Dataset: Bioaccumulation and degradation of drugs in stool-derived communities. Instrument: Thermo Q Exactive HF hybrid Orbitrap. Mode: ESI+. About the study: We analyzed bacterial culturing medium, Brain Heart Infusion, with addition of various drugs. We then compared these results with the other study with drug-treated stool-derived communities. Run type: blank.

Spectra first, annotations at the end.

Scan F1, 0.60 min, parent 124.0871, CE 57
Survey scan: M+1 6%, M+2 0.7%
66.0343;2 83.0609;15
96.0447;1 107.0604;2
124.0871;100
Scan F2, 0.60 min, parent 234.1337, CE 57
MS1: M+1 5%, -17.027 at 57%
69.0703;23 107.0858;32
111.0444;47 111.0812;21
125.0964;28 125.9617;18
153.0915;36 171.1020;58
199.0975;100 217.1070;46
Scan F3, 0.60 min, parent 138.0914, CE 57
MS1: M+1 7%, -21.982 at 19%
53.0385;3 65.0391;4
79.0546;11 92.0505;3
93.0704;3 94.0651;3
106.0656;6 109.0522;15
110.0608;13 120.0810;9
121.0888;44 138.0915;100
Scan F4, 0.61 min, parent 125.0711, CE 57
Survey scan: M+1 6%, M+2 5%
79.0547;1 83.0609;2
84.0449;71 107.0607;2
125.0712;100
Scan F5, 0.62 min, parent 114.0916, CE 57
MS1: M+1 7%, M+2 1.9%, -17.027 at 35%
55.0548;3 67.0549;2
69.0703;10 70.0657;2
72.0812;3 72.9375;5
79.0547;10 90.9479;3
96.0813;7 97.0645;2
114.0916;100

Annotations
F1 (124.0871): Composition C6H10N3+; not identified further.
Annotated peaks: 124.0871 C6H10N3+ (precursor) | 107.0604 C6H7N2+ | 83.0609 C4H7N2+ | 66.0343 C4H4N+
F2 (234.1337): C10H20NO5+; most likely C10H16O5 as [M+NH4]+. No structure assigned.
Annotated peaks: 217.1070 C10H17O5+ | 199.0975 C10H15O4+ | 171.1020 C9H15O3+ | 153.0915 C9H13O2+ | 125.0964 C8H13O+ | 111.0812 C7H11O+ | 111.0444 C6H7O2+ | 107.0858 C8H11+ | 69.0703 C5H9+
F3 (138.0914): Composition C8H12NO+; not identified further.
Annotated peaks: 138.0915 C8H12NO+ (precursor) | 121.0888 C8H11N+• | 120.0810 C8H10N+ | 110.0608 C6H8NO+ | 109.0522 C6H7NO+• | 106.0656 C7H8N+ | 94.0651 C6H8N+ | 93.0704 C7H9+ | 92.0505 C6H6N+ | 79.0546 C6H7+ | 65.0391 C5H5+ | 53.0385 C4H5+
F4 (125.0711): Composition C6H9N2O+; not identified further.
Annotated peaks: 125.0712 C6H9N2O+ (precursor) | 84.0449 C4H6NO+
F5 (114.0916): Composition C6H12NO+; not identified further.
Annotated peaks: 114.0916 C6H12NO+ (precursor) | 97.0645 C6H9O+ | 96.0813 C6H10N+ | 79.0547 C6H7+ | 72.0812 C4H10N+ | 70.0657 C4H8N+ | 69.0703 C5H9+ | 67.0549 C5H7+ | 55.0548 C4H7+
